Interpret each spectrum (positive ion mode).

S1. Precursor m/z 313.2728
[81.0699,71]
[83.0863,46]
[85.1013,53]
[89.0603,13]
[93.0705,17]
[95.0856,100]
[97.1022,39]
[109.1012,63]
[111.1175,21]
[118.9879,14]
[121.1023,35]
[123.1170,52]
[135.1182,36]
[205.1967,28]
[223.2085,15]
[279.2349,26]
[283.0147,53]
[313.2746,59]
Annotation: Composition C19H37O3+; not identified further. Eluted at 1.0 min.

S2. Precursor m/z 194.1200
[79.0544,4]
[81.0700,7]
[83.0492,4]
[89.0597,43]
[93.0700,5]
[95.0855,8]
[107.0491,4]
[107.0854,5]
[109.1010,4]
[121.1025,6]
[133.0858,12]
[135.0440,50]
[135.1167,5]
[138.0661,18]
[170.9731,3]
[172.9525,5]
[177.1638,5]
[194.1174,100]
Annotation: Composition C11H16NO2+; not identified further. Eluted at 1.0 min.

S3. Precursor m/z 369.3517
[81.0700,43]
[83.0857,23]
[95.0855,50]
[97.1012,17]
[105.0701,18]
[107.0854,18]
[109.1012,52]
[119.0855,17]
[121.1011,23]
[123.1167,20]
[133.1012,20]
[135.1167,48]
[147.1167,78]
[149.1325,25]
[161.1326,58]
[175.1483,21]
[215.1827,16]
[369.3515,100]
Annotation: Composition C27H45+; not identified further. Likely class: Steroids and steroid derivatives. Eluted at 1.0 min.

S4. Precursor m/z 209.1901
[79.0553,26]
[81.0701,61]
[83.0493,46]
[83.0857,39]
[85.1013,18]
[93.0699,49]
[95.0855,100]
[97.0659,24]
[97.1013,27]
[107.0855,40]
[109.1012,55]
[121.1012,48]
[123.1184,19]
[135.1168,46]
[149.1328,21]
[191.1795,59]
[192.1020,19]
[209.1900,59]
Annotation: Precursor ion composition C14H25O+; no structure assigned. Eluted at 1.1 min.

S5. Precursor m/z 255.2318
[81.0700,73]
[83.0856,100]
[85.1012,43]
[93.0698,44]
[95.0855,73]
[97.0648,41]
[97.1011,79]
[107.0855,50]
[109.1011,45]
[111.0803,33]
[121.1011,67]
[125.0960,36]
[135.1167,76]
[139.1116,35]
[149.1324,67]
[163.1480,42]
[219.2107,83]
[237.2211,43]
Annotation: Composition C16H31O2+; not identified further. Likely class: Fatty Acyls. Eluted at 1.1 min.

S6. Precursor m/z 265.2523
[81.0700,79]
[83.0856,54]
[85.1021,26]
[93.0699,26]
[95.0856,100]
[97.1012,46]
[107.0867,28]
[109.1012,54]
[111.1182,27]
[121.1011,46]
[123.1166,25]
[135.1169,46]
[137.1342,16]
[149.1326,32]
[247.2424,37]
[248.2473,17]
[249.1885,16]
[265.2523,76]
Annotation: Composition C18H33O+; not identified further. Eluted at 1.0 min.

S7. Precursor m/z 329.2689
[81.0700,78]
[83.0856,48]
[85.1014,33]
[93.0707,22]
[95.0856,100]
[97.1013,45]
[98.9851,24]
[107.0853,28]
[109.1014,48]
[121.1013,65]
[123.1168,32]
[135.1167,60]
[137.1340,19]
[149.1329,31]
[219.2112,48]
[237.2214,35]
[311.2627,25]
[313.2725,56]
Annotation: Ion C19H37O4+, likely [M+H]+ of C19H36O4; structure open. Likely class: Glycerolipids. Eluted at 1.0 min.

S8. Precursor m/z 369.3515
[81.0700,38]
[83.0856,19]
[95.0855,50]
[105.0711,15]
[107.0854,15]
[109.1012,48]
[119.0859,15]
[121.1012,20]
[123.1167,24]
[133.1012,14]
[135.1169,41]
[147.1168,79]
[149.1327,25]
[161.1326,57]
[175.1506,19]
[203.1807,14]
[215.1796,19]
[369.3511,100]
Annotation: Composition C27H45+; not identified further. Likely class: Steroids and steroid derivatives. Eluted at 1.1 min.

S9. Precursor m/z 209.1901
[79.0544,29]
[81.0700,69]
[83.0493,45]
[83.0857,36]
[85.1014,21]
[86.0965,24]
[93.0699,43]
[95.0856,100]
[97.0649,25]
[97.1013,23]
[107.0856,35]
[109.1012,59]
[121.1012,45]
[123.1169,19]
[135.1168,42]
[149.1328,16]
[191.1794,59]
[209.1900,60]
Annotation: The ion is best explained as C14H25O+. Eluted at 0.9 min.

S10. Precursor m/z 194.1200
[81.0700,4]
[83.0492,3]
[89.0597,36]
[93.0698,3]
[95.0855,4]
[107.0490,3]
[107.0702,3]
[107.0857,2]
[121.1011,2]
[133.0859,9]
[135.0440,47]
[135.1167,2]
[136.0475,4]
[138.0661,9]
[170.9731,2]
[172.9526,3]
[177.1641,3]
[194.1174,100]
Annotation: Composition C11H16NO2+; not identified further. Eluted at 1.1 min.

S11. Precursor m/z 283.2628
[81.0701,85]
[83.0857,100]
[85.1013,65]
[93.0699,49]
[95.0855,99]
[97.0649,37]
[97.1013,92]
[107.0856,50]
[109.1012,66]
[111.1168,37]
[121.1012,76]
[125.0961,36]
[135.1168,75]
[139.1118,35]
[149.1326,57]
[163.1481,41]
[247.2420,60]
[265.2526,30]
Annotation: Tentative: FA 18:1 (C18H34O2, [M+H]+). Double-bond position and branching are not determined. Belongs to fatty acid. Eluted at 0.9 min.

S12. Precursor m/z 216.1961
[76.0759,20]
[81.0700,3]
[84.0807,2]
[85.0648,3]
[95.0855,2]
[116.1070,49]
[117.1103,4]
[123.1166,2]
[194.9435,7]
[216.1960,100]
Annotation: Ion C12H26NO2+, likely [M+H]+ of C12H25NO2; structure open. Eluted at 0.9 min.
Possible structures for C12H25NO2 [M+H]+ (probability): 1-(2-hydroxypropyl)-2,2,6,6-tetramethylpiperidin-4-ol, CC(O)CN1C(C)(C)CC(O)CC1(C)C: 0.30; 1-(3-hydroxypropyl)-2,2,6,6-tetramethylpiperidin-4-ol, CC1(C)CC(O)CC(C)(C)N1CCCO (in silico): 0.08; 1-(2-methoxyethyl)-2,2,6,6-tetramethylpiperidin-4-ol, COCCN1C(C)(C)CC(O)CC1(C)C: 0.04; something else: 0.58

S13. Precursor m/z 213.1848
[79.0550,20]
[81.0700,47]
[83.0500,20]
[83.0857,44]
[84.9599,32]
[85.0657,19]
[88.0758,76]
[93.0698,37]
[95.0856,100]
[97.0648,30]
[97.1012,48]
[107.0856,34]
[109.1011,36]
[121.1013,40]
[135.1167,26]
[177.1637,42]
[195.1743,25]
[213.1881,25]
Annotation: Ion C13H25O2+, likely [M+H]+ of C13H24O2; structure open. Eluted at 1.0 min.

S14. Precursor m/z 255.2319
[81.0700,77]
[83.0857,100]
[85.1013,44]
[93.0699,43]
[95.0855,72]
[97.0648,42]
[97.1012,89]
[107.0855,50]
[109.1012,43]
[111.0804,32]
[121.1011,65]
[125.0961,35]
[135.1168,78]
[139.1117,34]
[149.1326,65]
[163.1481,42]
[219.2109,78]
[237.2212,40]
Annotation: Composition C16H31O2+; not identified further. Likely class: Fatty Acyls. Eluted at 1.0 min.

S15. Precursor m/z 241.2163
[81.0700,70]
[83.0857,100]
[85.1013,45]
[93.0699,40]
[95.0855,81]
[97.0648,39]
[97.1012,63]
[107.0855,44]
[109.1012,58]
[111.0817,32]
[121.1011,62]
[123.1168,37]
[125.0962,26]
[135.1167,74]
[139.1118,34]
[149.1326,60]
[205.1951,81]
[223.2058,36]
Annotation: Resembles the [M+H]+ spectrum of Lactobacillic acid (CCCCCCC1CC1CCCCCCCCCC(=O)O, m/z 297.2788); the precursor differs by -C4H8. 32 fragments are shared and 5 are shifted. That gives C15H28O2 ([M+H]+). Eluted at 0.9 min.

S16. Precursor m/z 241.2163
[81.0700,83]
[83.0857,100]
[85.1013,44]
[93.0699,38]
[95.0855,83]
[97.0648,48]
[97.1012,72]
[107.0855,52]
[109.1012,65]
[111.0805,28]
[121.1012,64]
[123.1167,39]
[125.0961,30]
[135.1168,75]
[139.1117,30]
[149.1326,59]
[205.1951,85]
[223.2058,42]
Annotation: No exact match. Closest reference: Lactobacillic acid, CCCCCCC1CC1CCCCCCCCCC(=O)O ([M+H]+ 297.2788), shifted by -56.0626 (-C4H8). (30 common, 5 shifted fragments) Formula C15H28O2, [M+H]+. The link is tentative. Eluted at 1.1 min.

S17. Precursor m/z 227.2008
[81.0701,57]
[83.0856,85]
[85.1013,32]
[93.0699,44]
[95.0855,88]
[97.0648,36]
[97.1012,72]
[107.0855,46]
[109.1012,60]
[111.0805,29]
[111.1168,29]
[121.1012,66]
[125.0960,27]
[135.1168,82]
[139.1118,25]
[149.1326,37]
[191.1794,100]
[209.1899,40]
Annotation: Ion C14H27O2+, likely [M+H]+ of C14H26O2; structure open. Eluted at 1.1 min.
Possible structures (probability): delta-Tetradecalactone, CCCCCCCCCC1CCCC(=O)O1 as [M+H]+: 0.23; gamma-Tetradecalactone, CCCCCCCCCCC1CCC(=O)O1 as [M+H]+: 0.07; hydroxytetradecanoate, CCCCCCCCCCCC(O)CC(=O)O as [M+H-H2O]+: 0.06; something else: 0.64

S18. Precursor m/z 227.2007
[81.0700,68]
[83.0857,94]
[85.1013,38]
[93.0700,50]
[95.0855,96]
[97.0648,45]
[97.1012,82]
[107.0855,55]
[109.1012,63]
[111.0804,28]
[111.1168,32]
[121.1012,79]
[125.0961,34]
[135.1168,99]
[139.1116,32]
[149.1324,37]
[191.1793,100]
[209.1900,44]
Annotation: Ion C14H27O2+, likely [M+H]+ of C14H26O2; structure open. Eluted at 1.0 min.
Possible structures (probability): delta-Tetradecalactone, CCCCCCCCCC1CCCC(=O)O1 as [M+H]+: 0.23; gamma-Tetradecalactone, CCCCCCCCCCC1CCC(=O)O1 as [M+H]+: 0.07; hydroxytetradecanoate, CCCCCCCCCCCC(O)CC(=O)O as [M+H-H2O]+: 0.06; something else: 0.64

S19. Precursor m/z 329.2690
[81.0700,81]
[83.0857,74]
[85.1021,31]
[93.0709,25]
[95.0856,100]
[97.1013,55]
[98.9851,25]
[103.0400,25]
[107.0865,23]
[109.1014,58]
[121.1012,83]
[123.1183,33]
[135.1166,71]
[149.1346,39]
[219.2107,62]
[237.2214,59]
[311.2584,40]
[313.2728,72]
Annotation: Lipid MG 16:1 (C19H36O4, [M+H]+); chains and positions are not fixed. Eluted at 1.1 min.

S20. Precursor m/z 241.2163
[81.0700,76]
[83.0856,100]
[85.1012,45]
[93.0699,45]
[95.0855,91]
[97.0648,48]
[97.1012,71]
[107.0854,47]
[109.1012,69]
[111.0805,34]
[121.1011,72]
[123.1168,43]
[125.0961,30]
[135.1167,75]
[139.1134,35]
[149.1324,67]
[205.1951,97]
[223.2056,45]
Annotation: Level 3: related to the [M+H]+ ion of Lactobacillic acid, CCCCCCC1CC1CCCCCCCCCC(=O)O, with -C4H8 (-56.0626 Da). 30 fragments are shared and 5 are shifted. Likely C15H28O2, observed as [M+H]+. The scaffold is a hypothesis. Eluted at 1.0 min.

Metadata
Listed for the study as a whole: Homo sapiens, Propionibacterium acnes
Mass spectrometer: Q Exactive
Preparation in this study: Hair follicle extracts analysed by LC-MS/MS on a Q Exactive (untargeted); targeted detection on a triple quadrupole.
Data set: hair follicles propimycin detection
Keywords: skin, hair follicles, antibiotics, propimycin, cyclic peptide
